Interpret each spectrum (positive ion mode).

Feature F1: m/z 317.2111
- 55.0547|43 [C4H7+]
- 67.0547|91 [C5H7+]
- 69.0703|54 [C5H9+]
- 77.0394|31 [C6H5+]
- 79.0541|100 [C6H7+]
- 81.0708|56 [C6H9+]
- 91.0548|63 [C7H7+]
- 93.0715|48
- 95.0844|23
- 103.0541|68 [C8H7+]
- 105.0691|42 [C8H9+]
- 107.0848|23 [C8H11+]
- 108.0901|26
- 115.0535|30 [C9H7+]
- 119.0848|41 [C9H11+]
- 129.0705|41 [C10H9+]
- 131.0845|34
- 145.1003|34 [C11H13+]
- 159.1105|37
- 170.1141|21
- 171.0904|28
- 183.1184|21
Result: Ion formula C20H29O3+; adduct and structure open. RT = 541 s.
Possible structures for C20H32O5 [M+H-2H2O]+ (probability): PGI2, CCCCCC(O)C=CC1C(O)CC2OC(=CCCCC(=O)O)CC21 (0.15) | Prostaglandin H2, CCCCCC(O)C=CC1C2CC(OO2)C1CC=CCCCC(=O)O (0.04) | not listed (0.81)

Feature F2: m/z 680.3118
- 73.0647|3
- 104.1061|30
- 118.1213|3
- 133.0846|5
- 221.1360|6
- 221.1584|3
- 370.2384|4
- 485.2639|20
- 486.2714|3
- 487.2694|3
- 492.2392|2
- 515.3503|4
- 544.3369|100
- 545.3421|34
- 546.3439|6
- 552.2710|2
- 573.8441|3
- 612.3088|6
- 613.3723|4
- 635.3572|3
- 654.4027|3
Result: Unknown. RT = 571 s

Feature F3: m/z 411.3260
- 55.0551|100 [C4H7+]
- 57.0342|20 [C3H5O+]
- 57.0709|15 [C4H9+]
- 69.0698|31 [C5H9+]
- 71.0721|18
- 78.0424|18
- 79.0538|22 [C6H7+]
- 82.0728|14
- 91.0545|31 [C7H7+]
- 92.0585|17
- 93.0718|26
- 103.0555|14
- 105.0702|62 [C8H9+]
- 117.0698|19 [C9H9+]
- 119.0863|97 [C9H11+]
- 125.9941|16
- 128.0607|18
- 130.0753|27
- 132.0909|20
- 158.1070|13
- 179.1520|18
- 210.1318|14
Result: Ion formula C28H43O2+; adduct and structure open. RT = 587 s.
Possible structures for C28H42O2 [M+H]+ (probability): 2,6-ditert-butyl-4-(3,5-ditert-butyl-4-hydroxyphenyl)phenol, CC(C)(C)c1cc(-c2cc(C(C)(C)C)c(O)c(C(C)(C)C)c2)cc(C(C)(C)C)c1O (0.14) | not listed (0.86)

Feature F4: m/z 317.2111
- 55.0551|77 [C4H7+]
- 57.0696|23 [C4H9+]
- 67.0538|61 [C5H7+]
- 77.0399|47
- 79.0542|60 [C6H7+]
- 81.0702|55 [C6H9+]
- 85.0652|25 [C5H9O+]
- 91.0551|100 [C7H7+]
- 92.0565|32
- 93.0702|70 [C7H9+]
- 103.0552|23 [C8H7+]
- 105.0541|25 [C4H9O3+]
- 105.0685|52
- 119.0859|30 [C9H11+]
- 128.0622|51 [C10H8+•]
- 133.1012|26 [C10H13+]
- 142.0791|17
- 145.1002|19 [C11H13+]
- 158.0681|26
- 169.1030|27
- 174.0997|24
- 182.1102|29
Result: Ion formula C20H29O3+; adduct and structure open. RT = 539 s.
Possible structures for C20H32O5 [M+H-2H2O]+ (probability): PGI2, CCCCCC(O)C=CC1C(O)CC2OC(=CCCCC(=O)O)CC21 (0.10) | not listed (0.90)

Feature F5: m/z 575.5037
- 55.0560|16
- 57.0705|100 [C4H9+]
- 67.0545|91 [C5H7+]
- 69.0710|46
- 70.0742|19
- 71.0512|12
- 71.0865|70 [C5H11+]
- 72.0905|12
- 73.0642|12 [C4H9O+]
- 79.0538|27 [C6H7+]
- 81.0694|88 [C6H9+]
- 83.0860|58 [C6H11+]
- 85.1025|38
- 87.0445|11 [C4H7O2+]
- 93.0717|21
- 95.0860|88 [C7H11+]
- 97.1008|11 [C7H13+]
- 107.0865|27 [C8H11+]
- 109.1014|69 [C8H13+]
- 121.1003|11 [C9H13+]
- 135.1168|12 [C10H15+]
- 147.1188|11
Result: Ion C37H67O4+, likely [M+H-H2O]+ of C37H68O5; structure open. RT = 539 s

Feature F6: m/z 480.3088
- 55.0548|5 [C4H7+]
- 62.0590|29
- 89.0616|4
- 104.1059|10
- 131.0693|6 [C6H11O3+]
- 137.1352|4
- 153.0914|5 [C9H13O2+]
- 155.0105|11 [C3H8O5P+]
- 171.1002|3
- 196.1268|7
- 203.1170|9
- 210.0464|4
- 216.0622|5 [C5H15NO6P+]
- 239.2354|4
- 247.2416|6 [C18H31+]
- 275.1453|2
- 303.9866|10
- 308.2935|8
- 339.2899|100 [C21H39O3+]
- 340.2888|4
- 463.2773|7
Result: LPE 18:1, C23H46NO7P, [M+H]+; lysophosphatidylethanolamine by its class-specific fragments. Double-bond position and branching are not determined. RT = 571 s

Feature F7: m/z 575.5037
- 55.0543|3 [C4H7+]
- 57.0706|5 [C4H9+]
- 67.0543|7 [C5H7+]
- 69.0705|4 [C5H9+]
- 71.0856|7 [C5H11+]
- 81.0698|16 [C6H9+]
- 83.0852|3 [C6H11+]
- 85.1003|6 [C6H13+]
- 89.0595|9
- 95.0854|19 [C7H11+]
- 97.1006|7 [C7H13+]
- 99.0794|4 [C6H11O+]
- 105.0689|3 [C8H9+]
- 109.1017|9 [C8H13+]
- 123.1158|3 [C9H15+]
- 133.0851|3
- 135.1154|7
- 153.1275|4 [C10H17O+]
- 161.1320|3 [C12H17+]
- 239.2362|12 [C16H31O+]
- 263.2370|4 [C18H31O+]
- 575.5030|100 [precursor]
Result: Ion formula C37H67O4+; adduct and structure open. Likely class: Glycerolipids. RT = 598 s

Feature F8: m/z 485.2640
- 55.0545|72 [C4H7+]
- 57.0335|31 [C3H5O+]
- 57.0692|100 [C4H9+]
- 58.0646|15
- 67.0543|75 [C5H7+]
- 69.0700|60 [C5H9+]
- 71.0491|35 [C4H7O+]
- 79.0560|10
- 80.0574|16
- 81.0691|60 [C6H9+]
- 93.0695|38 [C7H9+]
- 95.0843|29
- 97.1020|18 [C7H13+]
- 127.0783|7
- 164.9158|15
- 164.9780|7
- 184.0641|41
- 184.0920|2
- 243.9674|9
- 432.7031|21
Result: Ion formula C23H43NaO7P+; adduct and structure open. Another ion of the same compound would help confirm this. RT = 571 s

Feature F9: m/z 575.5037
- 57.0699|10 [C4H9+]
- 67.0545|8 [C5H7+]
- 71.0860|4 [C5H11+]
- 81.0700|13 [C6H9+]
- 83.0854|6 [C6H11+]
- 85.1009|11 [C6H13+]
- 95.0841|9
- 107.0846|3 [C8H11+]
- 109.1018|2 [C8H13+]
- 121.1009|4 [C9H13+]
- 123.1172|5 [C9H15+]
- 133.1001|3
- 137.1321|3 [C10H17+]
- 161.1302|2
- 163.1494|5
- 239.2372|8 [C16H31O+]
- 240.2395|3
- 245.2261|2 [C18H29+]
- 263.2377|11 [C18H31O+]
- 264.2407|3
- 313.2736|3
- 575.5046|100 [precursor]
Result: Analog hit: DG 34:1 | [M+H-H2O]+ | delta -2.0157 | -H2. That gives C37H67O4+. The formula is firmer than the structure. RT = 595 s

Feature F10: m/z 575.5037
- 57.0706|7 [C4H9+]
- 67.0546|3 [C5H7+]
- 69.0709|7
- 71.0863|9 [C5H11+]
- 81.0701|13 [C6H9+]
- 83.0859|8 [C6H11+]
- 85.1013|12 [C6H13+]
- 95.0853|17 [C7H11+]
- 96.0885|3
- 97.1015|5 [C7H13+]
- 99.0806|2 [C6H11O+]
- 105.0702|3 [C8H9+]
- 109.1018|5 [C8H13+]
- 123.1178|7
- 133.0871|2
- 135.1171|5 [C10H15+]
- 137.1324|3 [C10H17+]
- 147.1158|2 [C11H15+]
- 221.2259|2 [C16H29+]
- 239.2370|7 [C16H31O+]
- 263.2383|4
- 575.5048|100 [precursor]
Result: Ion C37H67O4+, likely [M+H-H2O]+ of C37H68O5; structure open. RT = 607 s

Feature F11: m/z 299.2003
- 55.0546|15 [C4H7+]
- 105.0715|17
- 129.0693|11 [C10H9+]
- 131.0853|13 [C10H11+]
- 133.1003|12 [C10H13+]
- 142.0826|13
- 145.0993|12
- 153.0723|12
- 155.0841|28
- 166.0774|17 [C13H10+•]
- 169.1008|29 [C13H13+]
- 170.1099|19 [C13H14+•]
- 181.1011|35 [C14H13+]
- 182.1046|21
- 183.1170|40 [C14H15+]
- 184.1210|16
- 185.1321|16 [C14H17+]
- 196.1236|100 [C15H16+•]
- 197.1313|19
- 211.1490|52 [C16H19+ loss of C4H8O2]
- 223.1485|46 [C17H19+ loss of C3H8O2]
- 238.1717|13 [C18H22+•]
Result: Ion formula C20H27O2+; adduct and structure open. RT = 582 s

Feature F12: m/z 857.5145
- 81.0713|2
- 91.0560|6
- 95.0844|10
- 97.1007|4 [C7H13+]
- 173.1329|2
- 184.0735|2
- 197.9907|2
- 239.2342|2
- 265.0086|5 [C6H11NaO8P+]
- 283.0188|100 [C6H13NaO9P+]
- 284.0225|5
- 337.2729|3
- 415.2180|3
- 440.2101|3
- 495.2883|3
- 575.5045|7 [C37H67O4+]
- 576.5066|14
- 577.5036|2
- 597.4868|3
- 857.5159|3 [precursor]
Result: Ion C43H79NaO13P+, likely [M+Na]+ of C43H79O13P; structure open. Likely class: Glycerophospholipids. RT = 579 s

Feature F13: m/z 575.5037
- 51.0223|7 [C4H3+]
- 55.0546|23 [C4H7+]
- 57.0702|100 [C4H9+]
- 58.0736|10
- 67.0545|67 [C5H7+]
- 68.0583|9
- 69.0700|33 [C5H9+]
- 71.0855|59 [C5H11+]
- 79.0540|30 [C6H7+]
- 81.0698|75 [C6H9+]
- 83.0861|44 [C6H11+]
- 84.0901|8
- 85.1010|23 [C6H13+]
- 86.1049|7
- 89.0599|6
- 95.0858|81 [C7H11+]
- 97.1009|25 [C7H13+]
- 103.0392|7 [C4H7O3+]
- 109.1019|20 [C8H13+]
- 110.1048|6
- 123.1163|16 [C9H15+]
- 134.1031|6
Result: Ion C37H67O4+, likely [M+H-H2O]+ of C37H68O5; structure open. RT = 579 s

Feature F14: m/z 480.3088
- 55.0543|78 [C4H7+]
- 57.0693|100 [C4H9+]
- 67.0547|23 [C5H7+]
- 69.0697|86 [C5H9+]
- 71.0864|66 [C5H11+]
- 83.0477|44
- 83.0865|15 [C6H11+]
- 88.0385|78 [C3H6NO2+]
- 90.9745|45
- 93.0678|71
- 107.0862|35 [C8H11+]
- 121.0992|11
- 124.0181|16
- 159.0333|16
- 241.0854|33
- 261.0926|17
- 277.8030|39
- 296.1508|31
- 322.1136|22
- 333.9567|44
- 339.2890|62 [C21H39O3+]
- 343.1454|37
Result: Fragments are those of a lysophosphatidylethanolamine. Mass fits LPE 18:1, C23H46NO7P, as [M+H]+. RT = 557 s

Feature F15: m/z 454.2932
- 55.0175|4
- 55.0545|28 [C4H7+]
- 57.0345|12
- 57.0697|100 [C4H9+]
- 62.0605|19 [C2H8NO+]
- 67.0553|5
- 68.0580|8
- 71.0864|25 [C5H11+]
- 72.0875|3
- 81.0696|9 [C6H9+]
- 83.0865|5 [C6H11+]
- 85.1014|20 [C6H13+]
- 90.0621|4
- 95.0858|6 [C7H11+]
- 98.9840|17 [H4O4P+]
- 119.0853|3
- 129.0666|3
- 131.0875|3
- 136.9302|3
- 153.0486|3
- 229.0887|4
- 323.0049|5
Result: Ion C21H45NO7P+, likely [M+H]+ of C21H44NO7P; structure open. Likely class: Glycerophospholipids. RT = 542 s

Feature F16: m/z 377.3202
- 57.0705|28 [C4H9+]
- 69.0701|100 [C5H9+]
- 71.0861|9 [C5H11+]
- 79.0532|10 [C6H7+]
- 83.0852|14 [C6H11+]
- 87.0441|8
- 89.0592|6
- 93.0680|13
- 107.0862|6 [C8H11+]
- 109.0993|18
- 123.1166|12 [C9H15+]
- 143.0534|11
- 157.1005|17 [C12H13+]
- 179.0824|6
- 181.1013|9 [C14H13+]
- 241.1936|8
- 251.1801|30 [C19H23+]
- 253.1921|29
- 275.1060|9
- 275.2566|10
- 293.2271|14 [C22H29+ loss of C6H12]
- 377.3229|20 [precursor]
Result: Ion formula C28H41+; adduct and structure open. RT = 611 s

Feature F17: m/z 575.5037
- 55.0548|28 [C4H7+]
- 57.0706|100 [C4H9+]
- 58.0736|13
- 67.0548|60 [C5H7+]
- 69.0707|28 [C5H9+]
- 71.0861|74 [C5H11+]
- 72.0894|8
- 79.0546|15 [C6H7+]
- 81.0706|74 [C6H9+]
- 82.0730|11
- 83.0864|8 [C6H11+]
- 85.1020|29 [C6H13+]
- 91.0547|9 [C7H7+]
- 93.0698|21 [C7H9+]
- 95.0856|82 [C7H11+]
- 97.1014|15 [C7H13+]
- 105.0700|8 [C8H9+]
- 107.0845|17 [C8H11+]
- 109.1016|16 [C8H13+]
- 121.1014|14 [C9H13+]
- 123.1171|9 [C9H15+]
- 135.1167|12 [C10H15+]
Result: Ion C37H67O4+, likely [M+H-H2O]+ of C37H68O5; structure open. Likely class: Glycerolipids. RT = 586 s

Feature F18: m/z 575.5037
- 55.0548|25 [C4H7+]
- 57.0708|97 [C4H9+]
- 67.0550|48 [C5H7+]
- 69.0702|53 [C5H9+]
- 71.0861|93 [C5H11+]
- 72.0884|13
- 79.0549|10 [C6H7+]
- 81.0700|100 [C6H9+]
- 82.0748|13
- 85.1022|35 [C6H13+]
- 89.0594|19
- 91.0541|11 [C7H7+]
- 93.0716|38
- 95.0857|97 [C7H11+]
- 97.1013|38 [C7H13+]
- 103.0398|9 [C4H7O3+]
- 109.1010|47 [C8H13+]
- 119.0841|10
- 121.1016|12 [C9H13+]
- 123.1178|12
- 133.1008|9 [C10H13+]
- 136.1200|9
Result: Ion C37H67O4+, likely [M+H-H2O]+ of C37H68O5; structure open. Likely class: Glycerolipids. RT = 560 s

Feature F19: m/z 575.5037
- 55.0543|30 [C4H7+]
- 56.0567|12
- 57.0700|100 [C4H9+]
- 58.0735|20
- 67.0542|71 [C5H7+]
- 68.0575|16
- 69.0701|31 [C5H9+]
- 71.0858|73 [C5H11+]
- 79.0548|13 [C6H7+]
- 81.0702|82 [C6H9+]
- 82.0727|15
- 83.0859|12 [C6H11+]
- 85.0637|10
- 85.1015|20 [C6H13+]
- 89.0586|11
- 91.0538|11 [C7H7+]
- 92.0558|13
- 93.0697|23 [C7H9+]
- 95.0852|90 [C7H11+]
- 107.0848|16 [C8H11+]
- 109.1011|25 [C8H13+]
- 123.1171|26 [C9H15+]
Result: Ion C37H67O4+, likely [M+H-H2O]+ of C37H68O5; structure open. RT = 555 s

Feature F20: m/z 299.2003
- 55.0548|39 [C4H7+]
- 67.0552|28 [C5H7+]
- 91.0545|79 [C7H7+]
- 115.0550|73 [C9H7+]
- 128.0633|36
- 129.0708|22 [C10H9+]
- 141.0700|31 [C11H9+]
- 142.0754|36
- 151.0560|30
- 153.0689|85 [C12H9+]
- 154.0779|72 [C12H10+•]
- 155.0856|66 [C12H11+]
- 156.0923|33
- 165.0698|61
- 166.0767|100 [C13H10+•]
- 167.0842|49
- 168.0924|35 [C13H12+•]
- 179.0833|44
- 180.0929|68 [C14H12+•]
- 181.1016|90 [C14H13+]
- 193.1021|32
- 195.1169|53 [C15H15+]
Result: Ion formula C20H27O2+; adduct and structure open. RT = 583 s

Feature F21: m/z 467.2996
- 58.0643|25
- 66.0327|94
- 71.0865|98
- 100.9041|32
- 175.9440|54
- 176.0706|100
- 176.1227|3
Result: Unknown. RT = 589 s

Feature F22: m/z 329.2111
- 59.0487|23 [C3H7O+]
- 67.0557|21
- 69.0706|13 [C5H9+]
- 81.0701|47 [C6H9+]
- 91.0543|100 [C7H7+]
- 105.0694|91 [C8H9+]
- 128.0611|11 [C10H8+•]
- 129.0644|11
- 131.0852|18 [C10H11+]
- 142.0775|62 [C11H10+•]
- 143.0589|23
- 143.0807|12
- 144.0869|25
- 153.0686|20
- 155.0863|39 [C12H11+]
- 157.1004|51 [C12H13+]
- 166.0779|18 [C13H10+•]
- 169.0634|11
- 185.0956|29 [C13H13O+]
- 193.0995|19
- 210.1019|29
- 211.1093|16
Result: Ion formula C21H29O3+; adduct and structure open. RT = 545 s

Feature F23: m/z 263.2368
- 53.0397|23
- 55.0176|15 [C3H3O+]
- 55.0546|74 [C4H7+]
- 56.0581|10
- 63.0224|4 [C5H3+]
- 65.0385|24 [C5H5+]
- 67.0539|64 [C5H7+]
- 69.0684|26
- 77.0384|100 [C6H5+]
- 79.0535|59 [C6H7+]
- 80.0603|11
- 81.0701|22 [C6H9+]
- 82.0723|11
- 91.0544|46 [C7H7+]
- 92.0593|26
- 95.0844|23
- 107.0479|9
- 115.0289|6
- 128.0620|15
- 165.0673|15
- 178.0709|8
- 193.0999|10
Result: Ion formula C18H31O+; adduct and structure open. May be an in-source fragment. RT = 594 s

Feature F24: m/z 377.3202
- 57.0699|7 [C4H9+]
- 69.0709|34
- 81.0707|4 [C6H9+]
- 83.0856|10 [C6H11+]
- 93.0693|3 [C7H9+]
- 95.0861|9 [C7H11+]
- 109.1019|5 [C8H13+]
- 155.0850|4 [C12H11+]
- 157.1006|31 [C12H13+]
- 158.1038|5
- 159.1169|37 [C12H15+]
- 160.1189|5
- 171.1170|7 [C13H15+]
- 173.1268|3
- 174.1358|3
- 180.0609|3
- 195.1154|3
- 197.1313|5
- 199.1462|3
- 252.1884|4
- 253.1937|5
- 377.3190|100 [precursor]
Result: Ion formula C28H41+; adduct and structure open. RT = 586 s.
Possible structures for C28H44O2 [M+H-2H2O]+ (probability): CC1=C(C=CC2=CCCC3(C)C2CCC3C(C)C=CC(C)C(C)C)CC(O)CC1O (0.06) | CC(C)C(C)C=CC(C)C1CCC2C3=C(CCC21C)C1(C)CCC(O)CC1(O)C=C3 (in silico) (0.05) | not listed (0.89)

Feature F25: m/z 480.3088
- 83.0855|21 [C6H11+]
- 88.0388|30 [C3H6NO2+]
- 89.0589|15 [C4H9O2+]
- 95.0855|21 [C7H11+]
- 124.0175|5
- 141.1274|7 [C9H17O+]
- 184.0726|10 [C5H15NO4P+]
- 193.0860|5 [C11H13O3+]
- 255.0967|10
- 283.1685|10
- 298.1811|8
- 337.2733|8 [C21H37O3+]
- 339.2904|100 [C21H39O3+]
- 340.2927|29
- 341.2988|7
- 355.1486|7
- 367.8015|12
- 381.3121|10 [C20H46O4P+ loss of C3HNO3]
- 403.2103|6
- 444.3627|9
- 463.2716|11
- 466.3015|6
Result: Ion formula C23H47NO7P+; adduct and structure open. RT = 557 s

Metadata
Organism: Tolypocladium inflatum
Acquired on: 6545 Q-TOF LC/MS
Study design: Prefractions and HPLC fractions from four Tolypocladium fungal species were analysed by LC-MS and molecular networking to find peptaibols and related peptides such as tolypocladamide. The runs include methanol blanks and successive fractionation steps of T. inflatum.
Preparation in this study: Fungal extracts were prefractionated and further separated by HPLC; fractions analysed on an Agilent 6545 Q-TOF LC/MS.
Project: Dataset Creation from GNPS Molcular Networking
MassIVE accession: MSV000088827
